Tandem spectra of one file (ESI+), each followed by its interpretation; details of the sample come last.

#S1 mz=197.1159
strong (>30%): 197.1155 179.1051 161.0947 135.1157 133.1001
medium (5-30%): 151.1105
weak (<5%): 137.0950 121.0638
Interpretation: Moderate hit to Loliolide, CC1(C)CC(O)CC2(C)OC(=O)C=C12; C11H16O3 as [M+H]+. The formula is firmer than the structure. Retention time: 3.9 min.
Peak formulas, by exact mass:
197.1155 C11H17O3+ precursor
179.1051 C11H15O2+ loss of H2O
161.0947 C11H13O+ loss of 2 H2O
151.1105 C10H15O+ loss of CH2O2
137.0950 C9H13O+ loss of C2H4O2
135.1157 C10H15+ loss of CH2O3
133.1001 C10H13+ loss of CH2O2 + H2O
121.0638 C8H9O+ loss of C3H8O2

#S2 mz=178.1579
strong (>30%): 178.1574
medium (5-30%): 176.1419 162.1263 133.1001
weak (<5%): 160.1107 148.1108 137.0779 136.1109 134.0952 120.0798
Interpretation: C12H20N+; most likely C12H19N as [M+H]+. No structure assigned. Class: Benzene and substituted derivatives. Confidence 0.98. Retention time: 3.9 min.
Peak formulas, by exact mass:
178.1574 C12H20N+ precursor
162.1263 C11H16N+ loss of CH4
148.1108 C10H14N+ loss of C2H6
136.1109 C9H14N+ loss of C3H6
134.0952 C9H12N+ loss of C3H8
133.1001 C10H13+ loss of C2H7N
120.0798 C8H10N+ loss of C4H10
Possible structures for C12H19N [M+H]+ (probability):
2,6-Diisopropylaniline, CC(C)c1cccc(C(C)C)c1N, p=31%
something else, p=69%

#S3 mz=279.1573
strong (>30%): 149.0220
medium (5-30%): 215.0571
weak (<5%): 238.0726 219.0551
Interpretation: C16H23O4+; most likely C16H22O4 as [M+H]+. No structure assigned. Class: Benzene and substituted derivatives. Confidence 0.92. Retention time: 3.9 min.
Peak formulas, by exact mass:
149.0220 C8H5O3+
Possible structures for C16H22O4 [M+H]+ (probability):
Dibutyl phthalate, CCCCOC(=O)c1ccccc1C(=O)OCCCC, p=30%
Diisobutyl phthalate, CC(C)COC(=O)c1ccccc1C(=O)OCC(C)C, p=8%
Octyl hydrogen phthalate, CCCCCCCCOC(=O)c1ccccc1C(=O)O, p=5%
2-Methyl butyl propyl phthalate, CCCOC(=O)c1ccccc1C(=O)OCC(C)CC, p=5%
something else, p=52%

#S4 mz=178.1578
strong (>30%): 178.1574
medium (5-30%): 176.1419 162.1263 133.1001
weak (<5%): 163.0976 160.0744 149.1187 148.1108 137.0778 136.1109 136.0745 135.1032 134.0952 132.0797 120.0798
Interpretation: C12H20N+; most likely C12H19N as [M+H]+. No structure assigned. Class: Benzene and substituted derivatives. Confidence 0.98. Retention time: 4.0 min.
Peak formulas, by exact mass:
178.1574 C12H20N+ precursor
162.1263 C11H16N+ loss of CH4
148.1108 C10H14N+ loss of C2H6
136.1109 C9H14N+ loss of C3H6
134.0952 C9H12N+ loss of C3H8
133.1001 C10H13+ loss of C2H7N
120.0798 C8H10N+ loss of C4H10
Possible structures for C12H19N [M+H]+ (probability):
2,6-Diisopropylaniline, CC(C)c1cccc(C(C)C)c1N, p=31%
something else, p=69%

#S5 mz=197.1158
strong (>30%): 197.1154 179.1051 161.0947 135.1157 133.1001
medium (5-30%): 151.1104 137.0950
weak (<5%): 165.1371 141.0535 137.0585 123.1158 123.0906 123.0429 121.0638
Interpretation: [M+H]+ of C11H16O3. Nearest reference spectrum Loliolide, CC1(C)CC(O)CC2(C)OC(=O)C=C12; the fit is partial, so an isomer is as likely. Retention time: 4.0 min.
Peak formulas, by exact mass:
197.1154 C11H17O3+ precursor
179.1051 C11H15O2+ loss of H2O
161.0947 C11H13O+ loss of 2 H2O
151.1104 C10H15O+ loss of CH2O2
137.0950 C9H13O+ loss of C2H4O2
137.0585 C8H9O2+ loss of C3H8O
135.1157 C10H15+ loss of CH2O3
133.1001 C10H13+ loss of CH2O2 + H2O
123.1158 C9H15+ loss of C2H2O3
123.0429 C7H7O2+ loss of C4H10O
121.0638 C8H9O+ loss of C3H8O2

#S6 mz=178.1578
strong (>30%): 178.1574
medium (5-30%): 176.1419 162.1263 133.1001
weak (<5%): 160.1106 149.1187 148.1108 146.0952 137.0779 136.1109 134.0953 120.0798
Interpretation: C12H20N+; most likely C12H19N as [M+H]+. No structure assigned. Confidence 0.98. Retention time: 4.1 min.
Peak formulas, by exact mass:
178.1574 C12H20N+ precursor
162.1263 C11H16N+ loss of CH4
148.1108 C10H14N+ loss of C2H6
136.1109 C9H14N+ loss of C3H6
134.0953 C9H12N+ loss of C3H8
133.1001 C10H13+ loss of C2H7N
120.0798 C8H10N+ loss of C4H10
Possible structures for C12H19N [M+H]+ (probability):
2,6-Diisopropylaniline, CC(C)c1cccc(C(C)C)c1N, p=31%
something else, p=69%

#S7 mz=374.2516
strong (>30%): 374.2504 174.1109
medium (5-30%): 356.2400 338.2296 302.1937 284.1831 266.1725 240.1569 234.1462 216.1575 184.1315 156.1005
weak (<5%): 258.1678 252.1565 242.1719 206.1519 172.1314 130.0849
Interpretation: C19H36NO6+; most likely C19H35NO6 as [M+H]+. No structure assigned. Confidence 0.78. Retention time: 4.2 min.
Peak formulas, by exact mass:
374.2504 C19H36NO6+ precursor
356.2400 C19H34NO5+ loss of H2O
338.2296 C19H32NO4+ loss of 2 H2O
302.1937 C15H28NO5+ loss of C4H8O
284.1831 C15H26NO4+ loss of C4H10O2
258.1678 C13H24NO4+
240.1569 C13H22NO3+
216.1575 C11H22NO3+
184.1315 C10H18NO2+
174.1109 C8H16NO3+
172.1314 C9H18NO2+
156.1005 C8H14NO2+
130.0849 C6H12NO2+

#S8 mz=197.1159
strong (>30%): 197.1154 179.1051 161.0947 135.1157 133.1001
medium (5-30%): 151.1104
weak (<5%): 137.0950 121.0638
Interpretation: Putatively Loliolide (C11H16O3, [M+H]+): C1(C)(C)CC(O)CC2(C)OC(=O)C=C12. Compound class: Organoheterocyclic compounds / Benzofurans. Retention time: 4.2 min.
Peak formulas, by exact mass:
197.1154 C11H17O3+ precursor
179.1051 C11H15O2+ loss of H2O
161.0947 C11H13O+ loss of 2 H2O
151.1104 C10H15O+ loss of CH2O2
137.0950 C9H13O+ loss of C2H4O2
135.1157 C10H15+ loss of CH2O3
133.1001 C10H13+ loss of CH2O2 + H2O
121.0638 C8H9O+ loss of C3H8O2

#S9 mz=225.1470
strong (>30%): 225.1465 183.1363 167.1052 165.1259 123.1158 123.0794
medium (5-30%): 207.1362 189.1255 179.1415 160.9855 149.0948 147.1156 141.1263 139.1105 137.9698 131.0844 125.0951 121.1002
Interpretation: Ion formula C13H21O3+; adduct and structure open. Confidence 1.00. Retention time: 4.2 min.
Peak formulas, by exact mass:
225.1465 C13H21O3+ precursor
207.1362 C13H19O2+ loss of H2O
189.1255 C13H17O+ loss of 2 H2O
183.1363 C11H19O2+ loss of C2H2O
179.1415 C12H19O+ loss of CH2O2
167.1052 C10H15O2+ loss of C3H6O
165.1259 C11H17O+ loss of C2H4O2
149.0948 C10H13O+ loss of C3H8O2
147.1156 C11H15+ loss of C2H6O3
141.1263 C9H17O+ loss of C4H4O2
139.1105 C9H15O+ loss of C4H6O2
131.0844 C10H11+ loss of C3H10O3
125.0951 C8H13O+
123.1158 C9H15+
123.0794 C8H11O+
121.1002 C9H13+

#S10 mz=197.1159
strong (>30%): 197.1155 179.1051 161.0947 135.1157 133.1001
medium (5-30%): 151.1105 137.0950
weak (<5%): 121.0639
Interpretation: Neutral formula C11H16O3 ([M+H]+); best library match Loliolide, SMILES CC1(C)CC(O)CC2(C)OC(=O)C=C12. Stereochemistry is not determined. Belongs to Organoheterocyclic compounds / Benzofurans. Retention time: 4.3 min.
Peak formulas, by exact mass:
197.1155 C11H17O3+ precursor
179.1051 C11H15O2+ loss of H2O
161.0947 C11H13O+ loss of 2 H2O
151.1105 C10H15O+ loss of CH2O2
137.0950 C9H13O+ loss of C2H4O2
135.1157 C10H15+ loss of CH2O3
133.1001 C10H13+ loss of CH2O2 + H2O
121.0639 C8H9O+ loss of C3H8O2

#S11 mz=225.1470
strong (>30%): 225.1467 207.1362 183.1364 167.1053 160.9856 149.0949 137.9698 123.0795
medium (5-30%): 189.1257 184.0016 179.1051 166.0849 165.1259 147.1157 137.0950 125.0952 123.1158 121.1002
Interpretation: Ion formula C13H21O3+; adduct and structure open. Confidence 1.00. Retention time: 4.4 min.
Peak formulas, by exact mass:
225.1467 C13H21O3+ precursor
207.1362 C13H19O2+ loss of H2O
189.1257 C13H17O+ loss of 2 H2O
183.1364 C11H19O2+ loss of C2H2O
179.1051 C11H15O2+ loss of C2H6O
167.1053 C10H15O2+ loss of C3H6O
165.1259 C11H17O+ loss of C2H4O2
149.0949 C10H13O+ loss of C3H8O2
147.1157 C11H15+ loss of C2H6O3
137.0950 C9H13O+ loss of C4H8O2
125.0952 C8H13O+
123.1158 C9H15+
123.0795 C8H11O+
121.1002 C9H13+

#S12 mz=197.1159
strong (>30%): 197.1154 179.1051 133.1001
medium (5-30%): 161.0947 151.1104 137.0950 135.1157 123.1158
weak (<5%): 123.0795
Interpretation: Formula C11H16O3, ion [M+H]+. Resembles Loliolide (CC1(C)CC(O)CC2(C)OC(=O)C=C12) but not peak for peak; possibly an isomer. Compound class: Organoheterocyclic compounds > Benzofurans. Retention time: 4.4 min.
Peak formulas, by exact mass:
197.1154 C11H17O3+ precursor
179.1051 C11H15O2+ loss of H2O
161.0947 C11H13O+ loss of 2 H2O
151.1104 C10H15O+ loss of CH2O2
137.0950 C9H13O+ loss of C2H4O2
135.1157 C10H15+ loss of CH2O3
133.1001 C10H13+ loss of CH2O2 + H2O
123.1158 C9H15+ loss of C2H2O3
123.0795 C8H11O+ loss of C3H6O2

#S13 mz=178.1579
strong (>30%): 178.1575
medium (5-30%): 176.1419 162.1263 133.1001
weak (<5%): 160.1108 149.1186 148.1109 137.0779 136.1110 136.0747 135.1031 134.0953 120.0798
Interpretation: C12H20N+; most likely C12H19N as [M+H]+. No structure assigned. Class: Benzene and substituted derivatives. Confidence 0.98. Retention time: 4.4 min.
Peak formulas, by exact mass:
178.1575 C12H20N+ precursor
162.1263 C11H16N+ loss of CH4
148.1109 C10H14N+ loss of C2H6
136.1110 C9H14N+ loss of C3H6
134.0953 C9H12N+ loss of C3H8
133.1001 C10H13+ loss of C2H7N
120.0798 C8H10N+ loss of C4H10
Possible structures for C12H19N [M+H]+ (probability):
2,6-Diisopropylaniline, CC(C)c1cccc(C(C)C)c1N, p=31%
something else, p=69%

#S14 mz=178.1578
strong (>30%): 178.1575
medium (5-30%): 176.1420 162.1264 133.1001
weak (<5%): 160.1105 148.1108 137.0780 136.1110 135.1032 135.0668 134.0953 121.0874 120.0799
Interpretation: C12H20N+; most likely C12H19N as [M+H]+. No structure assigned. Confidence 0.98. Retention time: 4.5 min.
Peak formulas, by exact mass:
178.1575 C12H20N+ precursor
162.1264 C11H16N+ loss of CH4
148.1108 C10H14N+ loss of C2H6
136.1110 C9H14N+ loss of C3H6
134.0953 C9H12N+ loss of C3H8
133.1001 C10H13+ loss of C2H7N
120.0799 C8H10N+ loss of C4H10
Possible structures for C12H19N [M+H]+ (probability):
2,6-Diisopropylaniline, CC(C)c1cccc(C(C)C)c1N, p=31%
something else, p=69%

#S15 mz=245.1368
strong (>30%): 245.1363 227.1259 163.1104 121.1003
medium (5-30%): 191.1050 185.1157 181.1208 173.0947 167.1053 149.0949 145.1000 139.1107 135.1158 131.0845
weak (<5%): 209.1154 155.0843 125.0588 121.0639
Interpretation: Ion formula C12H21O5+; adduct and structure open. This ion alone may not settle the call. Confidence 0.98. Retention time: 4.6 min.
Peak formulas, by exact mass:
245.1363 C12H21O5+ precursor
227.1259 C12H19O4+ loss of H2O
209.1154 C12H17O3+ loss of 2 H2O
191.1050 C12H15O2+ loss of 3 H2O
185.1157 C10H17O3+ loss of C2H4O2
181.1208 C11H17O2+ loss of CH2O2 + H2O
173.0947 C12H13O+ loss of H8O4
167.1053 C10H15O2+ loss of C2H6O3
163.1104 C11H15O+ loss of CH6O4
155.0843 C12H11+ loss of H10O5
149.0949 C10H13O+ loss of C2H8O4
145.1000 C11H13+
139.1107 C9H15O+
135.1158 C10H15+
131.0845 C10H11+
121.1003 C9H13+
121.0639 C8H9O+

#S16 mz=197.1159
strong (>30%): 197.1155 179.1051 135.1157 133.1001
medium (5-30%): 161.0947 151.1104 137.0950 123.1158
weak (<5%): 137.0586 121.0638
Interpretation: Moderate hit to Loliolide, O=C1C=C2C(C)(C)CC(O)CC2(C)O1; C11H16O3 as [M+H]+. The formula is firmer than the structure. Retention time: 4.6 min.
Peak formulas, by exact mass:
197.1155 C11H17O3+ precursor
179.1051 C11H15O2+ loss of H2O
161.0947 C11H13O+ loss of 2 H2O
151.1104 C10H15O+ loss of CH2O2
137.0950 C9H13O+ loss of C2H4O2
137.0586 C8H9O2+ loss of C3H8O
135.1157 C10H15+ loss of CH2O3
133.1001 C10H13+ loss of CH2O2 + H2O
123.1158 C9H15+ loss of C2H2O3
121.0638 C8H9O+ loss of C3H8O2

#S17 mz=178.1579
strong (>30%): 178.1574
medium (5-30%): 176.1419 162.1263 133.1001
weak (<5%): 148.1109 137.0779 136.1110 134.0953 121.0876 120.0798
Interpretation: C12H20N+; most likely C12H19N as [M+H]+. No structure assigned. Class: Benzene and substituted derivatives. Confidence 0.98. Retention time: 4.6 min.
Peak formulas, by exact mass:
178.1574 C12H20N+ precursor
162.1263 C11H16N+ loss of CH4
148.1109 C10H14N+ loss of C2H6
136.1110 C9H14N+ loss of C3H6
134.0953 C9H12N+ loss of C3H8
133.1001 C10H13+ loss of C2H7N
121.0876 C8H11N+•
120.0798 C8H10N+ loss of C4H10
Possible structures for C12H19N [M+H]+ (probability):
2,6-Diisopropylaniline, CC(C)c1cccc(C(C)C)c1N, p=31%
something else, p=69%

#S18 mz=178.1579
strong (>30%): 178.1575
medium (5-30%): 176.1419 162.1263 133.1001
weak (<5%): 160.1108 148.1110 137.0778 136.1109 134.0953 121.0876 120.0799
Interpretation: C12H20N+; most likely C12H19N as [M+H]+. No structure assigned. Class: Benzene and substituted derivatives. Confidence 0.98. Retention time: 4.7 min.
Peak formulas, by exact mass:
178.1575 C12H20N+ precursor
162.1263 C11H16N+ loss of CH4
148.1110 C10H14N+ loss of C2H6
136.1109 C9H14N+ loss of C3H6
134.0953 C9H12N+ loss of C3H8
133.1001 C10H13+ loss of C2H7N
120.0799 C8H10N+ loss of C4H10
Possible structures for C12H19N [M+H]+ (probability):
2,6-Diisopropylaniline, CC(C)c1cccc(C(C)C)c1N, p=31%
something else, p=69%

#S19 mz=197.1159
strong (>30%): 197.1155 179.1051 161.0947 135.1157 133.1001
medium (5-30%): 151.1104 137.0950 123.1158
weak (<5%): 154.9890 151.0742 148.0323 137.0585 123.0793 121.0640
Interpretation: Tentative: Loliolide (C11H16O3, [M+H]+), CC1(C)CC(O)CC2(C)OC(=O)C=C12, or a close isomer. Retention time: 4.8 min.
Peak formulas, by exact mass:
197.1155 C11H17O3+ precursor
179.1051 C11H15O2+ loss of H2O
161.0947 C11H13O+ loss of 2 H2O
151.1104 C10H15O+ loss of CH2O2
151.0742 C9H11O2+ loss of C2H6O
137.0950 C9H13O+ loss of C2H4O2
137.0585 C8H9O2+ loss of C3H8O
135.1157 C10H15+ loss of CH2O3
133.1001 C10H13+ loss of CH2O2 + H2O
123.1158 C9H15+ loss of C2H2O3
123.0793 C8H11O+ loss of C3H6O2
121.0640 C8H9O+ loss of C3H8O2

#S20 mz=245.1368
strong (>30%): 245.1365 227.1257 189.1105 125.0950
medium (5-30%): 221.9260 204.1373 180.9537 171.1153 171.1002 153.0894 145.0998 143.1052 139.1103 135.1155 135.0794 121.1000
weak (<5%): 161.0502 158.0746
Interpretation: Ion formula C12H21O5+; adduct and structure open. This ion alone may not settle the call. Confidence 0.92. Retention time: 4.8 min.
Peak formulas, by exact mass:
245.1365 C12H21O5+ precursor
227.1257 C12H19O4+ loss of H2O
189.1105 C9H17O4+ loss of C3H4O
171.1002 C9H15O3+ loss of C3H6O2
153.0894 C9H13O2+ loss of C3H8O3
145.0998 C11H13+
143.1052 C8H15O2+
139.1103 C9H15O+
135.1155 C10H15+
135.0794 C9H11O+
125.0950 C8H13O+
121.1000 C9H13+

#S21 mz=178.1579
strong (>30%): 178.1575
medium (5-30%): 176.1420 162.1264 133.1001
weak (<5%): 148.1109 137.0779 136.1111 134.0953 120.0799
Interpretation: C12H20N+; most likely C12H19N as [M+H]+. No structure assigned. Class: Benzene and substituted derivatives. Confidence 0.98. Retention time: 4.9 min.
Peak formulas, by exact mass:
178.1575 C12H20N+ precursor
162.1264 C11H16N+ loss of CH4
148.1109 C10H14N+ loss of C2H6
136.1111 C9H14N+ loss of C3H6
134.0953 C9H12N+ loss of C3H8
133.1001 C10H13+ loss of C2H7N
120.0799 C8H10N+ loss of C4H10
Possible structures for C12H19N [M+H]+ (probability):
2,6-Diisopropylaniline, CC(C)c1cccc(C(C)C)c1N, p=31%
something else, p=69%

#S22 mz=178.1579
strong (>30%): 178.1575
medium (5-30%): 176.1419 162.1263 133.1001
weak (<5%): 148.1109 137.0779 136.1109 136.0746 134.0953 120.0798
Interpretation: C12H20N+; most likely C12H19N as [M+H]+. No structure assigned. Class: Benzene and substituted derivatives. Confidence 0.98. Retention time: 5.0 min.
Peak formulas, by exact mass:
178.1575 C12H20N+ precursor
162.1263 C11H16N+ loss of CH4
148.1109 C10H14N+ loss of C2H6
136.1109 C9H14N+ loss of C3H6
134.0953 C9H12N+ loss of C3H8
133.1001 C10H13+ loss of C2H7N
120.0798 C8H10N+ loss of C4H10
Possible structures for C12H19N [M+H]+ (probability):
2,6-Diisopropylaniline, CC(C)c1cccc(C(C)C)c1N, p=31%
something else, p=69%

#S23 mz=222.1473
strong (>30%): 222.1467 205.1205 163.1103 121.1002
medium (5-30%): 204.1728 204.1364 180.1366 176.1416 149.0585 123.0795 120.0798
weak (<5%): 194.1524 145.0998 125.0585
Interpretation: Ion formula C13H20NO2+; adduct and structure open. Confidence 0.99. Retention time: 5.0 min.
Peak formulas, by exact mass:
222.1467 C13H20NO2+ precursor
205.1205 C13H17O2+ loss of NH3
204.1364 C13H18NO+ loss of H2O
180.1366 C11H18NO+ loss of C2H2O
176.1416 C12H18N+ loss of CH2O2
163.1103 C11H15O+ loss of C2H5NO
149.0585 C9H9O2+ loss of C4H11N
145.0998 C11H13+ loss of C2H7NO2
123.0795 C8H11O+ loss of C5H9NO
121.1002 C9H13+
120.0798 C8H10N+

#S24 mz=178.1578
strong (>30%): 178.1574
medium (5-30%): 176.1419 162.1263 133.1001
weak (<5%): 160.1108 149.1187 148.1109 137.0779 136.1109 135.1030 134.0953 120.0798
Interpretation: C12H20N+; most likely C12H19N as [M+H]+. No structure assigned. Class: Benzene and substituted derivatives. Confidence 0.98. Retention time: 5.1 min.
Peak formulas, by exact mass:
178.1574 C12H20N+ precursor
162.1263 C11H16N+ loss of CH4
148.1109 C10H14N+ loss of C2H6
136.1109 C9H14N+ loss of C3H6
134.0953 C9H12N+ loss of C3H8
133.1001 C10H13+ loss of C2H7N
120.0798 C8H10N+ loss of C4H10
Possible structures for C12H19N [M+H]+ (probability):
2,6-Diisopropylaniline, CC(C)c1cccc(C(C)C)c1N, p=31%
something else, p=69%

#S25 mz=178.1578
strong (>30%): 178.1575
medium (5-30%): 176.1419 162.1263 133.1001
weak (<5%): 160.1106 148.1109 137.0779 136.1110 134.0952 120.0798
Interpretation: C12H20N+; most likely C12H19N as [M+H]+. No structure assigned. Confidence 0.98. Retention time: 5.2 min.
Peak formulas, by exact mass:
178.1575 C12H20N+ precursor
162.1263 C11H16N+ loss of CH4
148.1109 C10H14N+ loss of C2H6
136.1110 C9H14N+ loss of C3H6
134.0952 C9H12N+ loss of C3H8
133.1001 C10H13+ loss of C2H7N
120.0798 C8H10N+ loss of C4H10
Possible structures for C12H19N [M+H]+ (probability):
2,6-Diisopropylaniline, CC(C)c1cccc(C(C)C)c1N, p=31%
something else, p=69%

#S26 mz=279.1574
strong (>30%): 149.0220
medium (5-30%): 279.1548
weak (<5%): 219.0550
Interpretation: C16H23O4+; most likely C16H22O4 as [M+H]+. No structure assigned. Class: Benzene and substituted derivatives. Confidence 0.93. Retention time: 5.2 min.
Peak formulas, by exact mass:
279.1548 C16H23O4+ precursor
149.0220 C8H5O3+
Possible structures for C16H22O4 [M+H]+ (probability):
Dibutyl phthalate, CCCCOC(=O)c1ccccc1C(=O)OCCCC, p=30%
Octyl hydrogen phthalate, CCCCCCCCOC(=O)c1ccccc1C(=O)O, p=5%
Diisobutyl phthalate, CC(C)COC(=O)c1ccccc1C(=O)OCC(C)C, p=5%
something else, p=60%

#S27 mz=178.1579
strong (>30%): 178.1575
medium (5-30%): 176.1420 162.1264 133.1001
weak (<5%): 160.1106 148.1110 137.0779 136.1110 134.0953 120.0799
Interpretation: C12H20N+; most likely C12H19N as [M+H]+. No structure assigned. Class: Benzene and substituted derivatives. Confidence 0.98. Retention time: 5.3 min.
Peak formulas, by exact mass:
178.1575 C12H20N+ precursor
162.1264 C11H16N+ loss of CH4
148.1110 C10H14N+ loss of C2H6
136.1110 C9H14N+ loss of C3H6
134.0953 C9H12N+ loss of C3H8
133.1001 C10H13+ loss of C2H7N
120.0799 C8H10N+ loss of C4H10
Possible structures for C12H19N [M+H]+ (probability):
2,6-Diisopropylaniline, CC(C)c1cccc(C(C)C)c1N, p=31%
something else, p=69%

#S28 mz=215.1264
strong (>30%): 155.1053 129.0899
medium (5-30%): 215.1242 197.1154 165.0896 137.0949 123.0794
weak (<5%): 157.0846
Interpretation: Ion formula C11H19O4+; adduct and structure open. Confidence 1.00. Retention time: 5.3 min.
Peak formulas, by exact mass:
215.1242 C11H19O4+ precursor
197.1154 C11H17O3+ loss of H2O
165.0896 C10H13O2+ loss of CH6O2
155.1053 C9H15O2+ loss of C2H4O2
137.0949 C9H13O+ loss of C2H6O3
129.0899 C7H13O2+ loss of C4H6O2
123.0794 C8H11O+ loss of C3H8O3

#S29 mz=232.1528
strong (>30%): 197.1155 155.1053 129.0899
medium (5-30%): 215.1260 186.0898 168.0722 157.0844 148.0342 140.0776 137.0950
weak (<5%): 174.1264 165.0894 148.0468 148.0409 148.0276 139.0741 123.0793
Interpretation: C11H22NO4+; most likely C11H18O4 as [M+NH4]+. No structure assigned. Confidence 0.93. Retention time: 5.4 min.
Peak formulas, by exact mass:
215.1260 C11H19O4+ loss of NH3
197.1155 C11H17O3+ loss of H2O + NH3
165.0894 C10H13O2+ loss of CH9NO2
157.0844 C8H13O3+ loss of C3H9NO
155.1053 C9H15O2+ loss of C2H7NO2
139.0741 C8H11O2+ loss of C3H11NO2
137.0950 C9H13O+ loss of C2H9NO3
129.0899 C7H13O2+

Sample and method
Listed for the study as a whole: Synechococcus, environmental samples
Instrument: Orbitrap Fusion
Preparation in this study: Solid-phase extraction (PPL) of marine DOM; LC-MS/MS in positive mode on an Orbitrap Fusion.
Method: positive mode MS2, Orbitrap Fusion
Material: algal extract
Data set: DOM Interlab-LCMS 2021 - lab20
